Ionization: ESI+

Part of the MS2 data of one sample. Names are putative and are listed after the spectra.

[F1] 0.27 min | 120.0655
strong (>30%): 56.0500 [C3H6N+ (loss of CH2O2 + H2O)] 73.0844 74.0603 [C3H8NO+ (loss of CH2O2)] 102.0914
medium (5-30%): 60.0449 [C2H6NO+ (loss of C2H4O2)] 72.0811 102.0550 [C4H8NO2+ (loss of H2O)] 120.0656 [precursor]
weak (<5%): 84.0446 [C4H6NO+ (loss of 2 H2O)]
[F2] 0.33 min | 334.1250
strong (>30%): 72.0811 [C4H10N+] 84.0446 [C4H6NO+] 98.9843 102.0551 [C4H8NO2+] 130.0500 [C5H8NO3+] 141.0660 [C6H9N2O2+] 148.0605 [C5H10NO4+] 159.0766 [C6H11N2O3+] 187.0715 [C7H11N2O4+]
medium (5-30%): 70.0655 [C4H8N+] 84.0809 [C5H10N+] 86.0965 [C5H12N+] 96.0446 [C5H6NO+] 109.0287 [C6H5O2+] 116.0705 [C5H10NO2+] 124.0395 [C6H6NO2+] 129.1022 [C6H13N2O+] 137.0459 159.1129 [C7H15N2O2+] 170.0450 [C7H8NO4+] 173.0210 261.0369
[F3] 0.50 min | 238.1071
strong (>30%): 192.1020 [C11H14NO2+ (loss of CH2O2)]
medium (5-30%): 72.0811 84.0809 86.0966 120.0809 [C8H10N+] 129.1023 132.0808 [C9H10N+] 144.0809 [C10H10N+ (loss of C2H6O4)] 156.0810 [C11H10N+ (loss of CH6O4)] 162.0914 174.0915 [C11H12NO+ (loss of CH2O2 + H2O)] 238.1076 [precursor]
weak (<5%): 91.0542 [C7H7+] 193.1054 220.0970 [C12H14NO3+ (loss of H2O)]
[F4] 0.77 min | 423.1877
strong (>30%): 70.0654 [C4H8N+] 84.0810 [C5H10N+] 86.0966 [C5H12N+] 120.0808 [C8H10N+] 127.0866 [C6H11N2O+] 129.1024 [C6H13N2O+] 155.0819 [C7H11N2O2+]
medium (5-30%): 60.0450 [C2H6NO+] 72.0812 [C4H10N+] 84.0447 [C4H6NO+] 88.0394 [C3H6NO2+] 102.0550 [C4H8NO2+] 110.0715 [C5H8N3+] 130.0499 [C5H8NO3+] 136.0762 [C8H10NO+] 223.1084 [C11H15N2O3+] 242.1137 [C10H16N3O4+] 249.1230 [C13H17N2O3+] 251.1028 [C12H15N2O4+]
weak (<5%): 182.0814 [C9H12NO3+] 185.0926 [C8H13N2O3+] 277.1184 [C14H17N2O4+]
[F5] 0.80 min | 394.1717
strong (>30%): 70.0655 [C4H8N+] 72.0811 [C4H10N+] 87.0554 [C3H7N2O+] 120.0809 [C8H10N+]
medium (5-30%): 84.0810 [C5H10N+] 86.0966 [C5H12N+] 88.0395 [C3H6NO2+] 110.0716 [C5H8N3+] 115.0502 [C4H7N2O2+] 129.1023 [C6H13N2O+] 136.0760 [C8H10NO+] 177.1026 [C10H13N2O+] 229.0937 [C8H13N4O4+] 230.0775 [C8H12N3O5+]
weak (<5%): 84.0447 [C4H6NO+] 102.0552 [C4H8NO2+] 116.0707 [C5H10NO2+] 217.0971 [C12H13N2O2+]
[F6] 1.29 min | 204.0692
strong (>30%): 56.0500 [C3H6N+] 60.0449 [C2H6NO+] 61.0111 [C2H5S+] 104.0529 [C4H10NS+] 110.0601 [C6H8NO+ (loss of C2H6O2S)] 112.1121 [C7H14N+ (loss of CO3S)] 128.0707 [C6H10NO2+ (loss of C2H4OS)] 129.1388 146.0601 163.9401 188.0710
medium (5-30%): 60.0814 [C3H10N+] 84.9598 85.0287 [C4H5O2+] 128.9506 133.0320 [C5H9O2S+ (loss of C3H5NO)] 138.0552 [C7H8NO2+ (loss of CH6OS)] 139.9821 144.0807 146.9618 181.9515 204.0690 [precursor]
[F7] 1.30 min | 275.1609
strong (>30%): 70.0655 [C4H8N+] 72.0811 [C4H10N+] 86.0966 [C5H12N+] 129.1022 [C6H13N2O+] 144.0657 [C6H10NO3+] 162.0762 [C6H12NO4+]
medium (5-30%): 69.0702 [C5H9+] 84.0448 [C4H6NO+] 84.0809 [C5H10N+] 84.9599 102.0914 [C5H12NO+] 120.0809 [C8H10N+] 172.9523 175.1190 190.9627 210.9513 215.1120 232.9275 252.9184 266.0338 275.1597 [precursor]
weak (<5%): 110.0716
[F8] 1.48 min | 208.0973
strong (>30%): 84.9599 136.0758 [C8H10NO+ (loss of C3H4O2)] 162.0552 [C9H8NO2+ (loss of C2H6O)] 184.9695
medium (5-30%): 102.9702 143.9971 149.0599 [C9H9O2+ (loss of C2H5NO)] 174.9859 190.0499 203.9377
weak (<5%): 84.0809 [C5H10N+] 86.0967 91.0541 [C7H7+] 107.0494 [C7H7O+] 119.0497 [C8H7O+ (loss of C3H7NO2)] 125.9862
[F9] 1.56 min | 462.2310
strong (>30%): 70.0654 247.1328 [C15H19O3+] 265.1434 [C15H21O4+]
medium (5-30%): 72.0811 84.0446 84.0811 86.0964 95.0490 [C6H7O+] 102.0551 111.0441 [C6H7O2+] 129.1027 159.0923 175.0751 [C11H11O2+] 187.1111 [C13H15O+] 201.1264 203.1068 [C13H15O2+] 217.1235 [C14H17O2+]
[F10] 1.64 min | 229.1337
strong (>30%): 105.0700 [C8H9+] 229.1337 [precursor]
medium (5-30%): 70.0655 [C4H8N+] 86.0966 [C5H12N+] 129.1022 [C6H13N2O+]
[F11] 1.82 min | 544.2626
strong (>30%): 70.0655 [C4H8N+] 360.1397 [C14H22N3O8+]
medium (5-30%): 72.0811 [C4H10N+] 84.0446 [C4H6NO+] 84.0811 [C5H10N+] 86.0966 [C5H12N+] 101.0712 [C4H9N2O+] 129.1025 [C6H13N2O+] 185.0926 [C8H13N2O3+] 189.0874 [C7H13N2O4+] 213.0873 [C9H13N2O4+] 217.0806 263.0867
weak (<5%): 115.0869 [C5H11N2O+] 428.2537 440.5086 444.2283 513.0410
[F12] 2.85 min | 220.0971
strong (>30%): 105.0700 [C8H9+] 120.0809 [C8H10N+] 174.0915 [C11H12NO+ (loss of CH2O2)] 220.0971 [precursor]
medium (5-30%): 68.0499 [C4H6N+] 103.0542 [C8H7+] 107.0490 [C7H7O+] 129.0699 [C10H9+ (loss of C2H5NO3)] 130.0652 [C9H8N+ (loss of C3H6O3)] 131.0491 [C9H7O+ (loss of C3H7NO2)] 146.0966 [C10H12N+ (loss of C2H2O3)] 156.0810 [C11H10N+ (loss of CH2O2 + H2O)] 175.0951 192.1019 [C11H14NO2+ (loss of CO)]
weak (<5%): 79.0545 [C6H7+] 90.9766 91.0543 [C7H7+] 176.0702 [C10H10NO2+ (loss of C2H4O)]
[F13] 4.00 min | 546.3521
strong (>30%): 110.0713 [C5H8N3+] 156.0770 [C6H10N3O2+] 546.3547 [precursor]
medium (5-30%): 70.0654 [C4H8N+] 86.0966 [C5H12N+] 126.0219 337.2523 [C24H33O+] 492.3224 [C30H42N3O3+ (loss of 3 H2O)] 510.3337 [C30H44N3O4+ (loss of 2 H2O)]
weak (<5%): 84.0809 [C5H10N+] 95.0858 [C7H11+] 184.0731 319.2445 528.3430 [C30H46N3O5+ (loss of H2O)]
[F14] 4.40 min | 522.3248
strong (>30%): 126.0222 [C2H8NO3S+] 504.3162 [C29H46NO4S+ (loss of H2O)]
medium (5-30%): 81.0700 [C6H9+] 95.0857 [C7H11+] 97.1012 105.0700 [C8H9+] 119.0856 [C9H11+] 121.1011 [C9H13+] 145.1012 [C11H13+] 147.1169 [C11H15+] 148.0041 159.1172 [C12H15+] 161.1325 [C12H17+] 171.1169 [C13H15+] 173.1329 [C13H17+] 199.1478 [C15H19+] 201.1640 [C15H21+] 213.1642 [C16H21+] 241.1957 [C18H25+] 379.3004 [C27H39O+] 397.3113 [C27H41O2+] 522.3213 [precursor]
[F15] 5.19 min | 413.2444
strong (>30%): 60.0449 [C2H6NO+] 81.0701 [C6H9+] 95.0855 [C7H11+] 191.0486 209.0592
medium (5-30%): 69.0703 [C5H9+] 93.0700 [C7H9+] 107.0856 [C8H11+] 109.1011 [C8H13+] 121.1014 [C9H13+] 122.0272 [C3H8NO2S+] 123.1169 [C9H15+] 132.0112 [C4H6NO2S+] 135.1170 [C10H15+] 137.1322 [C10H17+] 149.1327 [C11H17+] 162.0221 [C5H8NO3S+]
weak (<5%): 67.0547 [C5H7+] 79.0545 [C6H7+]
[F16] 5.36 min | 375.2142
strong (>30%): 375.2147 [precursor]
medium (5-30%): 235.0942 [C11H16NaO4+] 357.2788
weak (<5%): 121.1013 [C9H13+] 147.1167 [C11H15+] 161.1329 [C12H17+] 236.0968 339.2666 353.1597 356.2671
[F17] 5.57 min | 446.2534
strong (>30%): 119.0856 [C9H11+] 135.0805 [C9H11O+]
medium (5-30%): 107.0856 [C8H11+]
[F18] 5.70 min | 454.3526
strong (>30%): 369.2794 [C25H37O2+ (loss of CH11NO3)] 370.2831 387.2900 [C25H39O3+ (loss of CH9NO2)] 454.3542 [precursor]
medium (5-30%): 104.1070 115.0754 [C6H11O2+] 159.1166 [C12H15+] 209.1331 [C16H17+] 213.1646 [C16H21+] 227.1433 [C16H19O+] 227.1799 [C17H23+] 319.2419 320.2458 337.2530 [C24H33O+] 338.2557 371.2862 388.2933
weak (<5%): 184.0737 199.1482 [C15H19+] 389.2966
[F19] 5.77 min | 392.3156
strong (>30%): 149.0235 [C8H5O3+] 325.1765 357.2793 [C24H37O2+ (loss of H2O + NH3)]
medium (5-30%): 62.9822 71.0859 [C5H11+] 150.0270 167.0343 307.1631
weak (<5%): 57.0705 [C4H9+]
[F20] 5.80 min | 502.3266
strong (>30%): 146.9818 [C2H5NaO4P+] 443.2533 [C21H41NaO6P+ (loss of C3H9N)]
medium (5-30%): 86.0965 [C5H12N+] 104.1071 [C5H14NO+] 297.2791 [C19H37O2+] 444.2583 502.3278 [precursor]
[F21] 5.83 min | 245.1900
strong (>30%): 245.1902 [precursor]
medium (5-30%): 57.0703 [C4H9+] 59.9671 74.8761 105.0698 [C8H9+] 117.0257 117.0697 [C9H9+] 147.0805 [C10H11O+ (loss of C7H14)] 161.0954 [C11H13O+ (loss of C6H12)] 161.1328 [C12H17+ (loss of C5H8O)] 201.1640 [C15H21+ (loss of C2H4O)] 227.1807
weak (<5%): 57.9621
[F22] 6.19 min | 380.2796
strong (>30%): 67.0546 [C5H7+] 79.0545 [C6H7+] 81.0701 [C6H9+] 91.0542 [C7H7+] 93.0699 [C7H9+] 95.0855 [C7H11+] 105.0699 [C8H9+] 107.0857 [C8H11+] 119.0856 [C9H11+] 121.1014 [C9H13+] 131.0858 [C10H11+] 133.1011 [C10H13+] 147.1168 [C11H15+]
medium (5-30%): 117.0698 [C9H9+] 129.0700 [C10H9+] 143.0856 [C11H11+] 145.1014 [C11H13+] 157.1014 [C12H13+] 159.1169 [C12H15+] 171.1172 [C13H15+] 175.1121 [C12H15O+] 193.1223 [C12H17O2+]
[F23] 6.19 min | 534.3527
strong (>30%): 104.1071 [C5H14NO+] 475.2799 [C22H45NaO7P+ (loss of C3H9N)]
medium (5-30%): 86.0966 [C5H12N+] 184.0733 262.9230 431.2540 [C20H41NaO6P+] 476.2811 534.3575 [precursor]
[F24] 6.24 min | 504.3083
strong (>30%): 62.0605 [C2H8NO+] 86.0965 [C5H12N+] 104.1071 [C5H14NO+] 363.2901 [C23H39O3+]
medium (5-30%): 67.0546 [C5H7+] 69.0704 [C5H9+] 79.0545 [C6H7+] 81.0701 [C6H9+] 93.0700 [C7H9+] 95.0856 [C7H11+] 107.0853 [C8H11+] 109.1014 [C8H13+] 119.0856 [C9H11+] 121.1013 [C9H13+] 124.9996 [C2H6O4P+] 181.0264 [C5H10O5P+] 184.0734 [C5H15NO4P+] 240.1002 [C8H19NO5P+] 289.2529 [C20H33O+] 332.2945 [C22H38NO+] 364.2935 445.2715 [C23H42O6P+ (loss of C2H5NO)]
[F25] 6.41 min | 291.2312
strong (>30%): 67.0546 [C5H7+] 79.0545 [C6H7+] 81.0701 [C6H9+] 93.0700 [C7H9+] 95.0857 [C7H11+] 107.0856 [C8H11+] 121.1012 [C9H13+] 291.2311 [precursor]
medium (5-30%): 57.0703 [C4H9+] 69.0702 [C5H9+] 83.0857 [C6H11+] 90.9766 91.0542 [C7H7+] 105.0700 [C8H9+] 109.1013 [C8H13+] 119.0854 [C9H11+] 133.1013 [C10H13+] 135.1168 [C10H15+] 149.1328 [C11H17+] 163.1484 [C12H19+] 171.1157 177.1640 [C13H21+]

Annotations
F1 (120.0655): The ion is C4H10NO3+. Likely class: Carboxylic acids and derivatives. Confidence 1.00.
F2 (334.1250): Likely formula C12H19N3O8 ([M+H]+, ion C12H20N3O8+).
Ranked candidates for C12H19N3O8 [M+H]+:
  Asp-Ala-Glu, CC(NC(=O)C(N)CC(=O)O)C(=O)NC(CCC(=O)O)C(=O)O 0.50
  Ala-Asp-Glu, CC(N)C(=O)NC(CC(=O)O)C(=O)NC(CCC(=O)O)C(=O)O 0.04
  not listed 0.46
F3 (238.1071): Level 3: related to the [M+H]+ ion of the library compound, O=C(O)C(Cc1ccccc1)NCC(O)CO, with -H2 (-2.0157 Da). That gives C12H15NO4 ([M+H]+). The scaffold is a hypothesis.
F4 (423.1877): Likely formula C19H26N4O7 ([M+H]+, ion C19H27N4O7+). Likely class: Polypeptides. Confidence 0.97.
Ranked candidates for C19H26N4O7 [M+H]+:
  NCC(=O)N1CCCC1C(=O)NC(CO)C(=O)NC(Cc1ccc(O)cc1)C(=O)O (in silico) 0.13
  NCC(=O)N1CCCC1C(=O)NC(Cc1ccc(O)cc1)C(=O)NC(CO)C(=O)O (in silico) 0.03
  O=C(CNC(=O)C1CCCN1)NC(CO)C(=O)NC(Cc1ccc(O)cc1)C(=O)O (in silico) 0.03
  not listed 0.81
F5 (394.1717): Likely formula C17H23N5O6 ([M+H]+, ion C17H24N5O6+). Likely class: Polypeptides.
Ranked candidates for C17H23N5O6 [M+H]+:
  Asn-Asn-Phe, NC(=O)CC(N)C(=O)NC(CC(N)=O)C(=O)NC(Cc1ccccc1)C(=O)O 0.09
  NCC(=O)NCC(=O)NC(CC(N)=O)C(=O)NC(Cc1ccccc1)C(=O)O (in silico) 0.08
  not listed 0.83
F6 (204.0692): The ion is C8H14NO3S+. Another ion of the same compound would help confirm this.
F7 (275.1609): Likely formula C12H22N2O5 ([M+H]+, ion C12H23N2O5+).
F8 (208.0973): The ion is C11H14NO3+. Confidence 0.90.
F9 (462.2310): The ion is C21H36NO10+.
F10 (229.1337): Tentative composition C14H17N2O+.
F11 (544.2626): Likely formula C23H37N5O10 ([M+H]+, ion C23H38N5O10+).
F12 (220.0971): The ion is C12H14NO3+. Confidence 0.98.
F13 (546.3521): Likely formula C30H47N3O6 ([M+H]+, ion C30H48N3O6+). Likely class: Steroids and steroid derivatives. Confidence 0.96.
Ranked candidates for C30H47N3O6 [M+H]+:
  His-CA, CC(CCC(=O)NC(Cc1cnc[nH]1)C(=O)O)C1CCC2C3C(O)CC4CC(O)CCC4(C)C3CC(O)C12C 0.30
  His-bMCA, CC(CCC(=O)NC(Cc1cnc[nH]1)C(=O)O)C1CCC2C3C(O)C(O)C4CC(O)CCC4(C)C3CCC12C (in silico) 0.05
  not listed 0.65
F14 (522.3248): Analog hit: taurohyocholic acid | CC(CCC(=O)NCCS(=O)(=O)O)C1CCC2C3C(O)C(O)C4CC(O)CCC4(C)C3CCC12C | [M+H-2H2O]+ | delta +42.0470 | +C3H6. Ion formula C29H48NO5S+. The link is tentative.
F15 (413.2444): Likely formula C21H36N2O4S ([M+H]+, ion C21H37N2O4S+). Confidence 0.94.
Ranked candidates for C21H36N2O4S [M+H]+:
  CC(C)=CCCC(C)=CCCC(C)=CCSCC(NC(=O)C(N)CO)C(=O)O (in silico) 0.21
  not listed 0.79
F16 (375.2142): Likely formula C20H32O5 ([M+Na]+, ion C20H32NaO5+). Confidence 0.96.
F17 (446.2534): The ion is C25H36NO6+.
F18 (454.3526): The ion is C26H48NO5+. Likely class: Steroids and steroid derivatives. Confidence 0.94.
F19 (392.3156): The ion is C24H42NO3+.
F20 (502.3266): Likely formula C24H50NO6P ([M+Na]+, ion C24H50NNaO6P+).
F21 (245.1900): The ion is C17H25O+. Confidence 0.99.
F22 (380.2796): Likely formula C22H34O4 ([M+NH4]+, ion C22H38NO4+). Confidence 0.88.
F23 (534.3527): Likely formula C25H54NO7P ([M+Na]+, ion C25H54NNaO7P+). Likely class: Glycerophospholipids. Confidence 0.98.
Ranked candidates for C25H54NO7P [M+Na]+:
  1-O-(2-methoxyhexadecyl)-glycerol-3-phosphocholine, CCCCCCCCCCCCCCC(COCC(O)COP(=O)([O-])OCC[N+](C)(C)C)OC 0.30
  CCCCCCCCCCCCCCCC(C)(O)OCC(O)COP(=O)([O-])OCC[N+](C)(C)C 0.06
  CCCCCCCCCCCCCCC(O)COCC(COP(=O)([O-])OCC[N+](C)(C)C)OC 0.06
  not listed 0.58
F24 (504.3083): The ion is C25H47NO7P+.
F25 (291.2312): The ion is C19H31O2+. Confidence 1.00.
